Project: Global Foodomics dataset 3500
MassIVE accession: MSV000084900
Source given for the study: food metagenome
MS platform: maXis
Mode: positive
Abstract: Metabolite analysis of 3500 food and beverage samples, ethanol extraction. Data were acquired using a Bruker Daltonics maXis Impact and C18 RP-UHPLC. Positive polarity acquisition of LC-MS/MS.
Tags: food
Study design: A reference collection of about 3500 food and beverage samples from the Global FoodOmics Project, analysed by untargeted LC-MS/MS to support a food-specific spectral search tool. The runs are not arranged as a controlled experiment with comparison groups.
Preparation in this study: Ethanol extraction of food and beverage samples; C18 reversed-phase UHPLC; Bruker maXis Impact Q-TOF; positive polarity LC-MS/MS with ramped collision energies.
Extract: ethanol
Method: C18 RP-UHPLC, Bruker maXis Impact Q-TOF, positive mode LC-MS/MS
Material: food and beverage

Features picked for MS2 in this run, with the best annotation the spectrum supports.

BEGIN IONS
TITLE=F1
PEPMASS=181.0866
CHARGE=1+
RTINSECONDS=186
135.0440 999 C8H7O2+
163.0757 397 C10H11O2+
105.0444 382
136.0488 335
163.0394 325
115.0541 247 C9H7+
91.0530 238
161.0615 190
79.0549 181 C6H7+
136.0773 173
95.0485 168 C6H7O+
110.0605 159
105.0705 156 C8H9+
181.0870 140 C10H13O3+ precursor
122.0834 125
133.0627 100
164.0470 100
107.0490 93
135.0882 93
137.0852 90
134.0622 84
93.0696 83 C7H9+
END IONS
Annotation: The ion is C10H13O3+.
Chance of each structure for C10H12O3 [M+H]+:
1-(3,4-Methylenedioxyphenyl)-propane-1-ol, CCC(O)c1ccc2c(c1)OCO2 0.14
not listed 0.86

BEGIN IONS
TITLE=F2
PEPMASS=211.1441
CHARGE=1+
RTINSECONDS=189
137.1071 999 C8H13N2+
136.0990 723 C8H12N2+•
154.0738 446 C7H10N2O2+•
211.1443 394 C11H19N2O2+ precursor
160.0985 360 C10H12N2+•
175.1235 290 C11H15N2+
193.1324 272 C11H17N2O+
149.1062 242 C9H13N2+
150.1125 227
138.1275 205 C9H16N+
135.0930 197
122.0840 170 C7H10N2+•
121.0755 169 C7H9N2+
137.0219 139
145.0727 138
183.1477 128
163.1212 116
109.0756 108 C6H9N2+
159.0901 105
161.1085 104
138.1091 91
165.1001 91
END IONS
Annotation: Ion C11H19N2O2+, likely [M+H]+ of C11H18N2O2; structure open. Likely class: Diazines.

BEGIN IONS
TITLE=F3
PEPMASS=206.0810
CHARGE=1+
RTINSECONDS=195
178.0859 999 C10H12NO2+
206.0804 300 C11H12NO3+ precursor
160.0755 287 C10H10NO+
188.0688 163
161.0734 155
165.0219 133
179.0868 120
132.0788 112
136.0757 108 C8H10NO+
147.0952 97
146.0598 94 C9H8NO+
148.0750 89 C9H10NO+
161.1072 85
204.0650 85
123.0659 82
162.0879 78
163.0636 78
130.0636 74
150.0919 71 C9H12NO+
204.1060 71
106.0665 68
122.0584 67
END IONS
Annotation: The ion is C11H12NO3+.

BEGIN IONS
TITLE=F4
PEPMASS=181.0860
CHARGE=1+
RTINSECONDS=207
139.0388 999 C7H7O3+
111.0446 630 C6H7O2+
181.0858 495 C10H13O3+ precursor
83.0486 146 C5H7O+
139.0753 124 C8H11O2+
121.0768 96
163.1236 89
137.1076 87
120.0792 69
140.0410 67
136.0763 59
135.0433 59 C8H7O2+
122.0842 57
115.0546 54 C9H7+
135.0860 52
148.0984 52
91.0545 50 C7H7+
125.0571 48
123.0431 45 C7H7O2+
97.0272 44
138.0901 43
136.0988 42
END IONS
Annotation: Ion C10H13O3+, likely [M+H]+ of C10H12O3; structure open.

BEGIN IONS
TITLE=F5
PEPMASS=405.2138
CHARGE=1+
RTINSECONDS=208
136.0753 999 C8H10NO+
247.1079 779 C13H15N2O3+
86.0966 366 C5H12N+
248.1122 147
202.0866 98 C12H12NO2+
131.1179 78 C6H15N2O+
137.0787 73
120.0807 71 C8H10N+
403.1884 66
84.0450 58 C4H6NO+
153.0646 46
150.0918 44 C9H12NO+
163.0397 33
402.1946 31
END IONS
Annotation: Ion C20H29N4O5+, likely [M+H]+ of C20H28N4O5; structure open.

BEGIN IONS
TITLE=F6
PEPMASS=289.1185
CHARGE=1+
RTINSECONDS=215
229.0976 999 C13H13N2O2+
230.1050 616 C13H14N2O2+•
289.1183 430 C15H17N2O4+ precursor
213.1006 148
287.1438 139
231.1081 135
243.1130 129 C14H15N2O2+
271.1087 119 C15H15N2O3+
244.1359 104
244.1019 97
246.1116 91 C14H16NO3+
215.0782 89
214.0848 86 C13H12NO2+
242.1177 84
120.0782 84
174.0890 83
149.0721 80
202.0853 79 C12H12NO2+
202.1180 79
145.0527 77
188.0692 76 C11H10NO2+
272.1267 75
END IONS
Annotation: Ion C15H17N2O4+, likely [M+H]+ of C15H16N2O4; structure open.

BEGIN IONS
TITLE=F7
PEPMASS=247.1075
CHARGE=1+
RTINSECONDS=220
159.0913 999 C10H11N2+
146.0598 774 C9H8NO+
188.0713 549 C11H10NO2+
132.0803 441 C9H10N+
130.0655 384 C9H8N+
120.0801 320 C8H10N+
154.0733 295 C7H10N2O2+•
170.0592 265 C11H8NO+
144.0805 250 C10H10N+
118.0653 204 C8H8N+
142.0641 204 C10H8N+
160.0771 144
202.0883 110
143.0719 104 C10H9N+•
245.1294 99
189.0747 95
147.0654 89
160.0974 85
204.0998 78
187.0833 76
201.1023 71 C12H13N2O+
171.0641 59
END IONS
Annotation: Best ion formula, uncertain: C13H15N2O3+. This ion alone may not settle the call.

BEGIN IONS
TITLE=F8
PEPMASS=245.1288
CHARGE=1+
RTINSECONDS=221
154.0739 999 C7H10N2O2+•
120.0804 899 C8H10N+
98.0600 229 C5H8NO+
159.0916 208 C10H11N2+
146.0612 199
132.0807 155 C9H10N+
245.1270 140 C14H17N2O2+ precursor
121.0827 123
153.0661 115 C7H9N2O2+
172.1112 106 C12H14N+
188.0706 103 C11H10NO2+
130.0640 100 C9H8N+
103.0542 90 C8H7+
70.0649 84 C4H8N+
155.0764 81
217.1324 81 C13H17N2O+
170.0596 76 C11H8NO+
144.0812 73 C10H10N+
118.0657 69 C8H8N+
202.0856 54 C12H12NO2+
131.0490 50 C9H7O+
142.0658 49 C10H8N+
END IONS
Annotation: The ion is C14H17N2O2+. Likely class: Carboxylic acids and derivatives.

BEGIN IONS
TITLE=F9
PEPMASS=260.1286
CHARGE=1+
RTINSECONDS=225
260.1281 999 C15H18NO3+ precursor
123.0439 490 C7H7O2+
200.0701 136 C12H10NO2+
149.0605 125 C9H9O2+
131.0489 117 C9H7O+
201.0901 105 C13H13O2+
190.0887 93
161.0595 91 C10H9O2+
258.1117 89
216.1003 81
202.0903 78
189.0876 74
258.1447 72
137.0608 65
150.0891 65
214.0901 64
244.0943 63
134.0596 61 C8H8NO+
242.0847 60
143.0490 58 C10H7O+
189.0547 58 C11H9O3+
183.0811 56 C13H11O+
END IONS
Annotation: The ion is C15H18NO3+.

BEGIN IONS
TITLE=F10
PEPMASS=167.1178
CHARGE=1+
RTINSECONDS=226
138.0786 999 C7H10N2O+•
137.0704 874 C7H9N2O+
109.0755 384 C6H9N2+
152.0946 208 C8H12N2O+•
167.1181 166 C9H15N2O+ precursor
95.0593 81 C5H7N2+
139.0821 63
111.0545 60 C5H7N2O+
110.0807 51
83.0592 47
124.0625 41
123.0556 32
97.0752 31
125.0720 31
153.0976 31
END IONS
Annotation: Ion C9H15N2O+, likely [M+H]+ of C9H14N2O; structure open. Likely class: Diazines.
Chance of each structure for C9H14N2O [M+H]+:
CCC(C)c1nccnc1OC 0.49
not listed 0.51

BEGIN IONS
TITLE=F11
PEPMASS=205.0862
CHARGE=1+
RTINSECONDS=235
205.0864 999
145.0648 547 C10H9O+
117.0696 315 C9H9+
144.0567 292 C10H8O+•
162.0677 282 C10H10O2+•
190.0635 279
115.0543 268 C9H7+
163.0761 255 C10H11O2+
116.0617 230 C9H8+•
141.0698 187 C11H9+
161.0601 160 C10H9O2+
126.0555 133
192.0434 120
159.0812 106 C11H11O+
187.0776 103
147.0443 81 C9H7O2+
123.0441 76 C7H7O2+
162.0908 74
131.0834 73
146.0643 71
169.0657 60 C12H9O+
91.0542 57 C7H7+
END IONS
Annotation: The ion is C12H13O3+.

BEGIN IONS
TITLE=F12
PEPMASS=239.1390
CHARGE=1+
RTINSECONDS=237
111.0554 999 C5H7N2O+
153.1026 525 C8H13N2O+
193.1332 511 C11H17N2O+
239.1396 340 C12H19N2O3+ precursor
151.0868 289 C8H11N2O+
137.0694 137
197.0860 119
140.0728 92
148.0750 90 C9H10NO+
178.0867 88 C10H12NO2+
147.0909 87 C9H11N2+
196.0810 83
110.0569 81
135.0887 80
139.0872 71 C7H11N2O+
145.0685 68
79.0551 66 C6H7+
211.0727 66
149.1091 66
163.0862 64 C9H11N2O+
105.0708 63
194.0628 62
END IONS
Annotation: Best ion formula, uncertain: C12H19N2O3+.

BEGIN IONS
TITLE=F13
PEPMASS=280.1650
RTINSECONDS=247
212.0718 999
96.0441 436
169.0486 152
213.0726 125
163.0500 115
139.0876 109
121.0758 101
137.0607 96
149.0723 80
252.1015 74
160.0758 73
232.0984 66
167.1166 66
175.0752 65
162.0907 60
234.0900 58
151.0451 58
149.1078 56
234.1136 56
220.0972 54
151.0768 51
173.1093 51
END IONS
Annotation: Not annotated.

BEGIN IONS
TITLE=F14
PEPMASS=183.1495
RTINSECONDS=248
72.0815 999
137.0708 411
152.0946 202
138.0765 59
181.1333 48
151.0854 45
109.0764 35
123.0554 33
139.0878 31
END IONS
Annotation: Unassigned.

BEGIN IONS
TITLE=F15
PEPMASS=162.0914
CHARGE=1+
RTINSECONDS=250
162.0912 999 C10H12NO+ precursor
120.0807 604 C8H10N+
134.0598 127 C8H8NO+
119.0731 70 C8H9N+•
134.0943 70
118.0631 67
106.0661 65
144.0786 48
121.0830 34
105.0439 32
147.0661 28
131.0590 27
115.0548 25 C9H7+
132.0708 24
92.0487 23
160.0775 21
103.0533 20
105.0708 20
93.0711 19
79.0537 18
END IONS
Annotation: The ion is C10H12NO+. This ion alone may not settle the call.

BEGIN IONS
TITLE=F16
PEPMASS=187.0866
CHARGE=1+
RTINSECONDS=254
118.0649 999 C8H8N+
91.0544 973 C7H7+
187.0873 824 C11H11N2O+ precursor
117.0582 242 C8H7N+•
159.0925 79 C10H11N2+
119.0659 66
92.0556 52
103.0538 48 C8H7+
115.0530 40
END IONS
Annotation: Ion C11H11N2O+, likely [M+H]+ of C11H10N2O; structure open.
Chance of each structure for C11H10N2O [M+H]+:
4-benzylidene-2-methyl-1H-imidazol-5-one, CC1=NC(=Cc2ccccc2)C(=O)N1 0.28
not listed 0.72

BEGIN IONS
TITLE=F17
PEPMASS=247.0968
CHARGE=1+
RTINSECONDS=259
155.0851 999 C12H11+
183.0796 650 C13H11O+
201.0917 631 C13H13O2+
137.0592 417 C8H9O2+
161.0594 402 C10H9O2+
123.0442 368 C7H7O2+
153.0696 358 C12H9+
202.1008 313
247.1006 292
173.0587 283 C11H9O2+
176.0716 279
147.0436 267 C9H7O2+
173.0961 258 C12H13O+
187.0770 253
119.0502 251
129.0695 234 C10H9+
168.0579 234
141.0700 231 C11H9+
160.0530 219
151.0761 197 C9H11O2+
142.0751 194
109.0650 189 C7H9O+
END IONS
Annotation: The ion is C14H15O4+.

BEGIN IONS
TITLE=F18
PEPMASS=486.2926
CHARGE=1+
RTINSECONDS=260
242.1502 999 C11H20N3O3+
86.0962 838 C5H12N+
243.1342 659 C11H19N2O4+
197.1285 577 C10H17N2O2+
227.1395 423 C11H19N2O3+
132.1030 271
484.1668 257
484.2407 256
484.2133 247
265.1638 235 C12H25O6+
163.0405 224
131.1174 222 C6H15N2O+
129.0660 216 C5H9N2O2+
483.2098 215
114.1269 213 C7H16N+
84.0443 211 C4H6NO+
195.0896 197 C10H13NO3+•
483.2493 195
120.0817 194
101.0721 163
244.1389 158
177.0545 156 C10H9O3+
END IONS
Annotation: Ion C22H40N5O7+, likely [M+H]+ of C22H39N5O7; structure open. Likely class: Carboxylic acids and derivatives.

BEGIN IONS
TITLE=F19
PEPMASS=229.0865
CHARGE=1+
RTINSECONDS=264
214.0626 999 C13H10O3+•
183.0810 967 C13H11O+
229.0855 615 C14H13O3+ precursor
211.0756 347 C14H11O2+
168.0567 164 C12H8O+•
215.0653 141
184.0839 133
212.0789 129
165.0736 104
155.0863 77 C12H11+
153.0705 77 C12H9+
169.0657 57
128.0617 54
186.0948 49
213.0530 49
186.0709 45
197.0587 44 C13H9O2+
140.0591 42
115.0549 38
199.0743 37
139.0551 36
213.0814 36
END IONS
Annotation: Ion C14H13O3+, likely [M+H]+ of C14H12O3; structure open.
Chance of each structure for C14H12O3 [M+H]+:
Pannarol, Cc1cc(O)c2c(c1)oc1cc(O)cc(C)c12 0.27
3,7-dimethyldibenzofuran-1,9-diol, Cc1cc(O)c2c(c1)oc1cc(C)cc(O)c12 0.06
3,7-dihydroxy-1,9-dimethyldibenzofuran, Cc1cc(O)cc2oc3cc(O)cc(C)c3c12 0.05
9-methylfluorene-2,7,9-triol, CC1(O)c2cc(O)ccc2-c2ccc(O)cc21 0.05
not listed 0.57

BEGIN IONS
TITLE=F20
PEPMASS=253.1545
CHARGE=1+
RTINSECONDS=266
253.1540 999 C13H21N2O3+ precursor
137.0712 179 C7H9N2O+
207.1501 174 C12H19N2O+
139.0857 138 C7H11N2O+
128.1069 99 C7H14NO+
193.1341 96 C11H17N2O+
195.1501 94 C11H19N2O+
109.0759 92 C6H9N2+
151.0846 91
152.0926 61
196.0837 57 C9H12N2O3+•
156.1021 55 C8H14NO2+
225.1638 53
179.1574 51
177.0994 45
81.0690 45 C6H9+
206.1233 44
150.0793 41 C8H10N2O+•
182.0905 36
149.0840 35 C9H11NO+•
197.0924 35 C9H13N2O3+
236.1234 34
END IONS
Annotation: Best ion formula, uncertain: C13H21N2O3+.

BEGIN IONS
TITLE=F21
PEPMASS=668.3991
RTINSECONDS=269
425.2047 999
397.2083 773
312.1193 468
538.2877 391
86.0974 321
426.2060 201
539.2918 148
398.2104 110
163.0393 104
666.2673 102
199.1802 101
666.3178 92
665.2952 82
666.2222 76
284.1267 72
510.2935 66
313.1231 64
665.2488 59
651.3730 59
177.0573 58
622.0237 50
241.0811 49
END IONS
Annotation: Unknown.

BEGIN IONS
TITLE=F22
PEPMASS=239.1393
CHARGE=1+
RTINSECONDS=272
125.0702 999 C6H9N2O+
139.0864 382 C7H11N2O+
239.1414 192 C12H19N2O3+ precursor
195.1472 168
110.0471 162 C5H6N2O+•
193.1351 125
124.0634 112 C6H8N2O+•
137.0682 74
165.1376 69 C10H17N2+
97.0789 64
138.0788 63
121.0739 61
95.0594 59 C5H7N2+
126.0741 52
178.0728 49
221.1271 47 C12H17N2O2+
237.0723 46
198.0927 43
141.0711 42
140.0705 40 C7H10NO2+
210.1615 40
151.0888 39
END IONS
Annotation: Best ion formula, uncertain: C12H19N2O3+. Likely class: Carboxylic acids and derivatives.

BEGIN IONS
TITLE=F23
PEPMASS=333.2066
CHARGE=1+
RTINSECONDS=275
211.1484 999 C16H19+
197.1324 799 C15H17+
251.1801 418 C19H23+
157.1015 343 C12H13+
155.0858 330 C12H11+
209.1308 277
269.1910 252 C19H25O+
131.0844 215 C10H11+
195.1187 187
141.0692 157 C11H9+
149.0593 156 C9H9O2+
257.1547 135 C17H21O2+
143.0845 134 C11H11+
243.1366 125 C16H19O2+
212.1504 123
169.1006 121 C13H13+
297.1847 116 C20H25O2+
198.1364 114
255.1420 108
147.1162 108 C11H15+
183.1171 103 C14H15+
223.1473 102 C17H19+
END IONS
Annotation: Ion C20H29O4+, likely [M+H]+ of C20H28O4; structure open.
Chance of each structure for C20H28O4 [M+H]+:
CC(C)(O)c1ccc2c(c1)C(O)CC1C(C)(C(=O)O)CCCC21C 0.15
CC12CCC3C(C(C(=O)O)C=C4CC(O)CCC43C)C1CCC2=O 0.04
not listed 0.81

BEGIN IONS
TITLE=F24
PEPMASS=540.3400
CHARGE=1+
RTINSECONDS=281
86.0967 999 C5H12N+
296.1610 517 C14H22N3O4+
245.1861 500 C12H25N2O3+
381.2513 303
409.2458 272
268.1660 261 C13H22N3O3+
199.1812 224 C11H23N2O+
227.1760 137 C12H23N2O2+
183.0771 99 C8H11N2O3+
297.1644 93
155.0822 91 C7H11N2O2+
246.1892 83
382.2548 70
410.2483 67
87.0995 61
132.1022 52 C6H14NO2+
269.1694 40
200.1844 35
END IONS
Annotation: Ion C26H46N5O7+, likely [M+H]+ of C26H45N5O7; structure open. Likely class: Polypeptides.

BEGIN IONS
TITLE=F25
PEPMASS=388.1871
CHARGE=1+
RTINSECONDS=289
371.1600 999 C20H23N2O5+
258.0754 757 C14H12NO4+
257.0941 577 C17H11N3+•
230.0819 513 C13H12NO3+
388.1872 428
229.0962 403 C13H13N2O2+
325.1558 305 C19H21N2O3+
203.0801 211 C11H11N2O2+
342.1813 205 C19H24N3O3+
202.0836 204
215.0818 190 C12H11N2O2+
201.1013 175 C12H13N2O+
372.1630 152
241.0970 137 C14H13N2O2+
329.1608 117 C19H23NO4+•
231.0853 97
326.1571 94
368.1508 92
120.0831 91
121.0275 91 C7H5O2+
214.0874 91
148.0741 86
END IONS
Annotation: Best ion formula, uncertain: C20H26N3O5+.
